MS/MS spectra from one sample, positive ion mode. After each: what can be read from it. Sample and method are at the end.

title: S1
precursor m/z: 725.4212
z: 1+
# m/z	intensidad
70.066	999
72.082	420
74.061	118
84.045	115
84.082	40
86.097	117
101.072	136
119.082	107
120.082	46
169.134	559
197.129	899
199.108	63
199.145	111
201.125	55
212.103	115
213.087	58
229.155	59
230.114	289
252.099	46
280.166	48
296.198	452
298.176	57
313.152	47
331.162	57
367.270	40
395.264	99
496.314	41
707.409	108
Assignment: Ion C33H57N8O10+, likely [M+H]+ of C33H56N8O10; structure open. RT = 11.3 min.
Peaks:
  70.066: C4H8N+
  72.082: C4H10N+
  74.061: C3H8NO+
  84.045: C4H6NO+
  86.097: C5H12N+
  101.072: C4H9N2O+
  119.082: C4H11N2O2+
  120.082: C8H10N+
  169.134: C9H17N2O+
  197.129: C10H17N2O2+
  199.108: C9H15N2O3+
  199.145: C10H19N2O2+
  201.125: C9H17N2O3+
  212.103: C9H14N3O3+
  213.087: C9H13N2O4+
  229.155: C11H21N2O3+
  230.114: C9H16N3O4+
  280.166: C14H22N3O3+
  296.198: C15H26N3O3+
  313.152: C13H21N4O5+
  367.270: C18H39O7+
  707.409: C33H55N8O9+ loss of H2O

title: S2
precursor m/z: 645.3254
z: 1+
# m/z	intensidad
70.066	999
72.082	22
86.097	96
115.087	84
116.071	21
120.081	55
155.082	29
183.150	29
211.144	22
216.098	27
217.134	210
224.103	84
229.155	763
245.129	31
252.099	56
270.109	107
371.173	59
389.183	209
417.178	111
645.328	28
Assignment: Ion C31H45N6O9+, likely [M+H]+ of C31H44N6O9; structure open. Class: Polypeptides. RT = 10.3 min.
Peaks:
  70.066: C4H8N+
  86.097: C5H12N+
  115.087: C5H11N2O+
  120.081: C8H10N+
  217.134: C13H17N2O+
  224.103: C10H14N3O3+
  229.155: C11H21N2O3+
  252.099: C11H14N3O4+
  270.109: C11H16N3O5+
  371.173: C19H23N4O4+
  417.178: C20H25N4O6+
  645.328: C31H45N6O9+ precursor

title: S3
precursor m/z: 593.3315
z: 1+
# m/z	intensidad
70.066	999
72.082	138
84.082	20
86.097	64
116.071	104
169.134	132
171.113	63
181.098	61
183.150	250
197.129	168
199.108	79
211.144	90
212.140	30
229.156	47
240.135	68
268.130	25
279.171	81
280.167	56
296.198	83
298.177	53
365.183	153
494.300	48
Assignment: Ion C28H45N6O8+, likely [M+H]+ of C28H44N6O8; structure open. Class: Polypeptides. RT = 10.4 min.
Peaks:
  70.066: C4H8N+
  72.082: C4H10N+
  86.097: C5H12N+
  116.071: C5H10NO2+
  169.134: C9H17N2O+
  171.113: C8H15N2O2+
  181.098: C9H13N2O2+
  183.150: C10H19N2O+
  197.129: C10H17N2O2+
  199.108: C9H15N2O3+
  211.144: C11H19N2O2+
  229.156: C11H21N2O3+
  240.135: C11H18N3O3+
  279.171: C15H23N2O3+
  280.167: C14H22N3O3+
  296.198: C15H26N3O3+
  298.177: C14H24N3O4+
  365.183: C17H25N4O5+

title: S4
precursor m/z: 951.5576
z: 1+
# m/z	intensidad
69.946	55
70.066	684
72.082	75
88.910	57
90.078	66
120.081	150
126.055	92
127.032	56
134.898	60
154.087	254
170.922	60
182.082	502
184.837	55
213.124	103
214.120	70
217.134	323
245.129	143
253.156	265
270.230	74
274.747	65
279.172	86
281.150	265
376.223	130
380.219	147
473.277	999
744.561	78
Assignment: Composition C49H75N8O11+; not identified further. This ion alone may not settle the call. RT = 11.6 min.
Peaks:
  70.066: C4H8N+
  72.082: C4H10N+
  120.081: C8H10N+
  126.055: C6H8NO2+
  154.087: C8H12NO2+
  182.082: C9H12NO3+
  213.124: C10H17N2O3+
  214.120: C9H16N3O3+
  217.134: C13H17N2O+
  245.129: C14H17N2O2+
  253.156: C13H21N2O3+
  270.230: C13H28N5O+
  279.172: C15H23N2O3+
  281.150: C14H21N2O4+
  380.219: C19H30N3O5+

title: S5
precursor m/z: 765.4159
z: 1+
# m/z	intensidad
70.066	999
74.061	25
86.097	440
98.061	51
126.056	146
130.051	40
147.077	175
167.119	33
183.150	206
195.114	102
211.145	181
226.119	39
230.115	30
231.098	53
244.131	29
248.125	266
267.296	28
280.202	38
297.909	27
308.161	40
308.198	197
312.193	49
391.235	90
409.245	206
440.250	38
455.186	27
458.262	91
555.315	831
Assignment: Ion C35H57N8O11+, likely [M+H]+ of C35H56N8O11; structure open. Class: Polypeptides. RT = 10.5 min.
Peaks:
  70.066: C4H8N+
  86.097: C5H12N+
  98.061: C5H8NO+
  126.056: C6H8NO2+
  130.051: C5H8NO3+
  147.077: C5H11N2O3+
  183.150: C10H19N2O+
  195.114: C10H15N2O2+
  211.145: C11H19N2O2+
  231.098: C9H15N2O5+
  248.125: C9H18N3O5+
  308.198: C16H26N3O3+
  312.193: C15H26N3O4+
  409.245: C19H37O9+
  555.315: C25H43N6O8+

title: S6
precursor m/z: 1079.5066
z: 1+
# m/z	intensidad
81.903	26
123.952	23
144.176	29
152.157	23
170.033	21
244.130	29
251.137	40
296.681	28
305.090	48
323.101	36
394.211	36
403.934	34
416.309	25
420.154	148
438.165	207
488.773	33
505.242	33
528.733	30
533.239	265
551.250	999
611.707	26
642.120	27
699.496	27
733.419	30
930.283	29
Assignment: Unassigned. RT = 11.5 min

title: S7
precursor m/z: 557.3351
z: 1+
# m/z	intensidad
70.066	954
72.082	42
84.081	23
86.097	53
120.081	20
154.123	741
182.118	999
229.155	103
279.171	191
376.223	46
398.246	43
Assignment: Ion C30H45N4O6+, likely [M+H]+ of C30H44N4O6; structure open. Class: Polypeptides. RT = 9.4 min.
Peaks:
  70.066: C4H8N+
  72.082: C4H10N+
  86.097: C5H12N+
  154.123: C9H16NO+
  182.118: C10H16NO2+
  229.155: C11H21N2O3+
  279.171: C15H23N2O3+
  376.223: C20H30N3O4+ loss of C10H15NO2
  398.246: C23H32N3O3+ loss of C7H13NO3

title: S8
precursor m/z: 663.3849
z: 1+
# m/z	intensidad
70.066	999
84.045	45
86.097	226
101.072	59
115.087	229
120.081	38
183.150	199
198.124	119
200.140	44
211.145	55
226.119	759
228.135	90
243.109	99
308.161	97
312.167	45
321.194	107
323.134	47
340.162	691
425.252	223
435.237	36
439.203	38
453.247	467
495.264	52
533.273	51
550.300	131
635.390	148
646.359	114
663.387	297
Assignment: Ion C31H51N8O8+, likely [M+H]+ of C31H50N8O8; structure open. Class: Carboxylic acids and derivatives. RT = 9.6 min.
Peaks:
  70.066: C4H8N+
  84.045: C4H6NO+
  86.097: C5H12N+
  101.072: C4H9N2O+
  115.087: C5H11N2O+
  183.150: C10H19N2O+
  198.124: C9H16N3O2+
  200.140: C9H18N3O2+
  211.145: C11H19N2O2+
  226.119: C10H16N3O3+
  228.135: C10H18N3O3+
  308.161: C15H22N3O4+
  321.194: C16H25N4O3+
  340.162: C14H22N5O5+
  425.252: C19H33N6O5+
  453.247: C20H33N6O6+
  533.273: C25H37N6O7+ loss of C6H14N2O
  550.300: C25H40N7O7+ loss of C6H11NO
  635.390: C30H51N8O7+ loss of CO
  646.359: C31H48N7O8+ loss of NH3
  663.387: C31H51N8O8+ precursor

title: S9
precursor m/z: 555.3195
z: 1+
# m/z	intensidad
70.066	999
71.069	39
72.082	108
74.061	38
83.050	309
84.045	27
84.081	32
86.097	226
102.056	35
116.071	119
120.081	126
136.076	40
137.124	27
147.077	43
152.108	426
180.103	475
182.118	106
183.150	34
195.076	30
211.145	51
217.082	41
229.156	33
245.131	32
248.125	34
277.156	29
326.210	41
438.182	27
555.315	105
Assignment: Composition C30H43N4O6+; not identified further. This ion alone may not settle the call. RT = 9.6 min.
Peaks:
  70.066: C4H8N+
  72.082: C4H10N+
  83.050: C5H7O+
  86.097: C5H12N+
  116.071: C5H10NO2+
  120.081: C8H10N+
  147.077: C5H11N2O3+
  152.108: C9H14NO+
  180.103: C10H14NO2+
  182.118: C10H16NO2+
  211.145: C11H19N2O2+
  217.082: C8H13N2O5+
  555.315: C30H43N4O6+ precursor

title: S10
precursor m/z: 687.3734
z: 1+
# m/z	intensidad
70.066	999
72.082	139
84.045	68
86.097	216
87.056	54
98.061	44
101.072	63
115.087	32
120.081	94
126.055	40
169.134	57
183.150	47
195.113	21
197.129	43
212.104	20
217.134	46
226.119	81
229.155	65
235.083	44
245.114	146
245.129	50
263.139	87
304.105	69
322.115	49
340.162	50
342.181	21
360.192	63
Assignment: Composition C34H51N6O9+; not identified further. RT = 12.1 min.
Peaks:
  70.066: C4H8N+
  72.082: C4H10N+
  84.045: C4H6NO+
  86.097: C5H12N+
  87.056: C3H7N2O+
  98.061: C5H8NO+
  101.072: C4H9N2O+
  120.081: C8H10N+
  126.055: C6H8NO2+
  169.134: C9H17N2O+
  183.150: C10H19N2O+
  197.129: C10H17N2O2+
  217.134: C13H17N2O+
  226.119: C10H16N3O3+
  229.155: C11H21N2O3+
  235.083: C10H11N4O3+
  245.114: C10H17N2O5+
  245.129: C14H17N2O2+
  263.139: C14H19N2O3+
  360.192: C19H26N3O4+

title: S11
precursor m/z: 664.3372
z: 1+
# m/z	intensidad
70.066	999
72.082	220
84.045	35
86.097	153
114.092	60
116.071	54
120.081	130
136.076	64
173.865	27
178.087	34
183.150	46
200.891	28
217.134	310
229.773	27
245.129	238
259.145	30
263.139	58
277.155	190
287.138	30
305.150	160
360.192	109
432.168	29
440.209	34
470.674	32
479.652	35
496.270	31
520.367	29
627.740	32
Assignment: Ion C35H46N5O8+, likely [M+H]+ of C35H45N5O8; structure open. Class: Carboxylic acids and derivatives. RT = 10.9 min.
Peaks:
  70.066: C4H8N+
  72.082: C4H10N+
  86.097: C5H12N+
  114.092: C6H12NO+
  116.071: C5H10NO2+
  120.081: C8H10N+
  136.076: C8H10NO+
  183.150: C10H19N2O+
  217.134: C13H17N2O+
  245.129: C14H17N2O2+
  263.139: C14H19N2O3+
  277.155: C13H19N5O2+•
  305.150: C16H21N2O4+
  360.192: C19H26N3O4+
Structure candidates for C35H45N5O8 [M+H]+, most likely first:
  CC(=O)NC(C(=O)NC(Cc1ccc(O)cc1)C(=O)N1CCCC1C(=O)NC(Cc1ccccc1)C(=O)N1CCCC1C(=O)O)C(C)C (in silico) (0.13)
  not listed (0.87)

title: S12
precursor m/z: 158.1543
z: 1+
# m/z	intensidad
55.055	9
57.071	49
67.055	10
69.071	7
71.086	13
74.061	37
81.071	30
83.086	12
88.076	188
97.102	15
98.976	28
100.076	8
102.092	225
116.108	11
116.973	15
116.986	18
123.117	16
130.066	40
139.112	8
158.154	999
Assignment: Ion C9H20NO+, likely [M+H]+ of C9H19NO; structure open. RT = 12.3 min.
Peaks:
  55.055: C4H7+ loss of C5H13NO
  57.071: C4H9+ loss of C5H11NO
  67.055: C5H7+ loss of C4H13NO
  71.086: C5H11+ loss of C4H9NO
  74.061: C3H8NO+ loss of C6H12
  81.071: C6H9+ loss of C3H11NO
  83.086: C6H11+ loss of C3H9NO
  88.076: C4H10NO+ loss of C5H10
  97.102: C7H13+ loss of C2H7NO
  102.092: C5H12NO+ loss of C4H8
  116.108: C6H14NO+ loss of C3H6
  123.117: C9H15+ loss of H2O + NH3
  158.154: C9H20NO+ precursor

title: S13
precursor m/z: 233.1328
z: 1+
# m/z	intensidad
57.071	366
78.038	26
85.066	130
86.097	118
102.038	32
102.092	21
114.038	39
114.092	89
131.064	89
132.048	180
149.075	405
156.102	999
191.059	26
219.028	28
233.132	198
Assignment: Ion C10H21N2O2S+, likely [M+H]+ of C10H20N2O2S; structure open. Class: Carboxylic acids and derivatives. RT = 10.9 min.
Peaks:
  57.071: C4H9+ loss of C6H12N2O2S
  85.066: C5H9O+ loss of C5H12N2OS
  86.097: C5H12N+ loss of C5H9NO2S
  114.092: C6H12NO+ loss of C4H9NOS
  131.064: C5H11N2S+ loss of C5H10O2
  132.048: C5H10NOS+ loss of C5H11NO
  149.075: C5H13N2OS+ loss of C5H8O
  156.102: C8H14NO2+ loss of C2H7NS
  233.132: C10H21N2O2S+ precursor
Structure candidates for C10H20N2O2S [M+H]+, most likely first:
  CCC(C)C(=O)NCCC(=O)NCCS (in silico) (0.15)
  not listed (0.85)

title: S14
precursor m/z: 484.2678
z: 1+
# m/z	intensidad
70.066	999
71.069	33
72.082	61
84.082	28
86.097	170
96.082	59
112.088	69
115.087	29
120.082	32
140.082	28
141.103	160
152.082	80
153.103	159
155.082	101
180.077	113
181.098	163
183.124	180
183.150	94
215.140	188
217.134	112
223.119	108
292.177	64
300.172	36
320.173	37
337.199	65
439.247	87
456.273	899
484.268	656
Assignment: Ion C24H34N7O4+, likely [M+H]+ of C24H33N7O4; structure open. Class: Carboxylic acids and derivatives. RT = 9.3 min.
Peaks:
  70.066: C4H8N+
  72.082: C4H10N+
  86.097: C5H12N+
  96.082: C6H10N+
  112.088: C5H10N3+
  141.103: C7H13N2O+
  152.082: C7H10N3O+
  153.103: C8H13N2O+
  155.082: C7H11N2O2+
  180.077: C8H10N3O2+
  181.098: C9H13N2O2+
  183.124: C8H15N4O+
  183.150: C10H19N2O+
  215.140: C10H19N2O3+
  217.134: C13H17N2O+
  223.119: C10H15N4O2+
  292.177: C14H22N5O2+ loss of C10H12N2O2
  337.199: C15H25N6O3+ loss of C9H9NO
  439.247: C23H31N6O3+ loss of CH3NO
  456.273: C23H34N7O3+ loss of CO
  484.268: C24H34N7O4+ precursor

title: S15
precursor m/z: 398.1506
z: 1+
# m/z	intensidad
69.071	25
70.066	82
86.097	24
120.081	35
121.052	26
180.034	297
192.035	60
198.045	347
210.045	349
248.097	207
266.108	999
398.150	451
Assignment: Ion C16H24N5O5S+, likely [M+H]+ of C16H23N5O5S; structure open. Class: Purine nucleosides. RT = 10.1 min.
Peaks:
  70.066: C4H8N+
  180.034: C6H6N5S+
  192.035: C7H6N5S+
  198.045: C6H8N5OS+
  210.045: C7H8N5OS+ loss of C9H16O4
  248.097: C11H14N5S+ loss of C5H10O5
  266.108: C11H16N5OS+ loss of C5H8O4
  398.150: C16H24N5O5S+ precursor
Structure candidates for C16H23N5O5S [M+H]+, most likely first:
  2-Methylthioribosyl-trans-zeatin, CSc1nc(NCC=C(C)CO)c2ncn(C3OC(CO)C(O)C3O)c2n1 (0.08)
  CC(C)=CCNc1nc(S(C)=O)nc2c1ncn2C1OC(CO)C(O)C1O (in silico) (0.04)
  not listed (0.88)

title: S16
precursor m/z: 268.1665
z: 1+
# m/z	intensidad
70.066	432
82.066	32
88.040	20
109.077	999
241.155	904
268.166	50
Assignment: Ion C13H22N3O3+, likely [M+H]+ of C13H21N3O3; structure open. Class: Carboxylic acids and derivatives. RT = 10.1 min.
Peaks:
  70.066: C4H8N+ loss of C9H14N2O3
  109.077: C6H9N2+ loss of C7H13NO3
  241.155: C12H21N2O3+ loss of HCN
  268.166: C13H22N3O3+ precursor
Structure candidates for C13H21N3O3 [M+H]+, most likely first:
  CC(C)CC(NC(=O)C1CCCN1CC#N)C(=O)O (in silico) (0.13)
  not listed (0.87)

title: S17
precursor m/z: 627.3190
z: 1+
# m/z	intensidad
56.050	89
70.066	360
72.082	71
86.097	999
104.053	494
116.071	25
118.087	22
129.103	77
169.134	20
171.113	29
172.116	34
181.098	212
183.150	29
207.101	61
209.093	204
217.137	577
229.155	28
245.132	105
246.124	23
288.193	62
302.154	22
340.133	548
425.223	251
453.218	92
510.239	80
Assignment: Ion C28H47N6O8S+, likely [M+H]+ of C28H46N6O8S; structure open. Class: Polypeptides. RT = 9.8 min.
Peaks:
  56.050: C3H6N+
  70.066: C4H8N+
  72.082: C4H10N+
  86.097: C5H12N+
  104.053: C4H10NS+
  129.103: C6H13N2O+
  181.098: C9H13N2O2+
  209.093: C10H13N2O3+
  217.137: C10H21N2OS+
  288.193: C13H26N3O4+
  340.133: C15H22N3O4S+
  453.218: C21H33N4O5S+ loss of C7H14N2O3
  510.239: C23H36N5O6S+ loss of C5H11NO2
Structure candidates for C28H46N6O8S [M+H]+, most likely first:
  CCC(C)C(NC(=O)C(CCSC)NC(=O)C1CCCN1C(=O)C1CCC(=O)N1)C(=O)NCC(=O)NC(C(=O)O)C(C)C (in silico) (0.18)
  not listed (0.82)

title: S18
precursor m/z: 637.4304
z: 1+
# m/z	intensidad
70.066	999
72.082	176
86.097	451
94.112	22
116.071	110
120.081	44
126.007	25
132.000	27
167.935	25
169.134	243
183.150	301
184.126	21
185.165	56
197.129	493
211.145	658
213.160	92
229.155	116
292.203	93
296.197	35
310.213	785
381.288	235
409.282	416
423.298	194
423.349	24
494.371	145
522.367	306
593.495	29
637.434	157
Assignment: Ion C32H57N6O7+, likely [M+H]+ of C32H56N6O7; structure open. Class: Polypeptides. RT = 10.1 min.
Peaks:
  70.066: C4H8N+
  72.082: C4H10N+
  86.097: C5H12N+
  116.071: C5H10NO2+
  120.081: C8H10N+
  169.134: C9H17N2O+
  183.150: C10H19N2O+
  185.165: C10H21N2O+
  197.129: C10H17N2O2+
  211.145: C11H19N2O2+
  213.160: C11H21N2O2+
  229.155: C11H21N2O3+
  292.203: C16H26N3O2+
  310.213: C16H28N3O3+
  381.288: C20H37N4O3+
  409.282: C21H37N4O4+
  423.298: C22H39N4O4+
  494.371: C26H48N5O4+ loss of C6H9NO3
  522.367: C27H48N5O5+ loss of C5H9NO2
  637.434: C32H57N6O7+ precursor

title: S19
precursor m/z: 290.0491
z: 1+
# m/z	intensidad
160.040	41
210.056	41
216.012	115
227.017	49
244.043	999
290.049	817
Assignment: Ion C14H12NO4S+, likely [M+H]+ of C14H11NO4S; structure open. RT = 11.2 min.
Peaks:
  160.040: C9H6NO2+ loss of C5H6O2S
  210.056: C13H8NO2+ loss of CH4O2S
  216.012: C11H6NO2S+ loss of C3H6O2
  227.017: C13H7O2S+ loss of CH5NO2
  244.043: C13H10NO2S+ loss of CH2O2
  290.049: C14H12NO4S+ precursor

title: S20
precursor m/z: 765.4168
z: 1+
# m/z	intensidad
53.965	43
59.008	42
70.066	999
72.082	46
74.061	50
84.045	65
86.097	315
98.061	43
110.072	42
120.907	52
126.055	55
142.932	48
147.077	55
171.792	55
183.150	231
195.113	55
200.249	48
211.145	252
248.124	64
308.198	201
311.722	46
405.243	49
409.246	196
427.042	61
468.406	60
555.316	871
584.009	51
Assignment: Ion C35H57N8O11+, likely [M+H]+ of C35H56N8O11; structure open. Class: Polypeptides. RT = 10.1 min.
Peaks:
  70.066: C4H8N+
  72.082: C4H10N+
  74.061: C3H8NO+
  84.045: C4H6NO+
  86.097: C5H12N+
  98.061: C5H8NO+
  110.072: C5H8N3+
  126.055: C6H8NO2+
  147.077: C5H11N2O3+
  183.150: C10H19N2O+
  195.113: C10H15N2O2+
  211.145: C11H19N2O2+
  248.124: C9H18N3O5+
  308.198: C16H26N3O3+
  555.316: C25H43N6O8+

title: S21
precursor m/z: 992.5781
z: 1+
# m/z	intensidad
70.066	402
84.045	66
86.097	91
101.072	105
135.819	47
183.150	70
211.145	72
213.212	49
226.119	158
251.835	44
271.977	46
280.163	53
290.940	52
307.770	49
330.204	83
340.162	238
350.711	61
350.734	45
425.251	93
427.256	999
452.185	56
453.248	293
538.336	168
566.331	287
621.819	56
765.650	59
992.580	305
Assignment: Ion C46H78N11O13+, likely [M+H]+ of C46H77N11O13; structure open. Class: Polypeptides. RT = 9.2 min.
Peaks:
  70.066: C4H8N+
  84.045: C4H6NO+
  86.097: C5H12N+
  101.072: C4H9N2O+
  183.150: C10H19N2O+
  211.145: C11H19N2O2+
  226.119: C10H16N3O3+
  280.163: C9H22N5O5+
  330.204: C15H28N3O5+
  992.580: C46H78N11O13+ precursor

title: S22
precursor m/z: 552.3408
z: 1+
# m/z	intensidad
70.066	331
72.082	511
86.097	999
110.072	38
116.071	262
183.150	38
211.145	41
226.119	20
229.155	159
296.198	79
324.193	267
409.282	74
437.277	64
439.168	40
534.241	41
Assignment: Ion C27H46N5O7+, likely [M+H]+ of C27H45N5O7; structure open. RT = 11.1 min.
Peaks:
  70.066: C4H8N+
  72.082: C4H10N+
  86.097: C5H12N+
  116.071: C5H10NO2+
  211.145: C11H19N2O2+
  229.155: C11H21N2O3+
  296.198: C15H26N3O3+
  324.193: C16H26N3O4+
  409.282: C21H37N4O4+ loss of C6H9NO3
  437.277: C22H37N4O5+ loss of C5H9NO2

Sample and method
Sample origin: Bacillus simplex
MS platform: Q Exactive
Preparation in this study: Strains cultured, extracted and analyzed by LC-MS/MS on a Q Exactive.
Strain: TAGEM15-70-B13
Data set: Tiny Earth JGI strains Batch 1
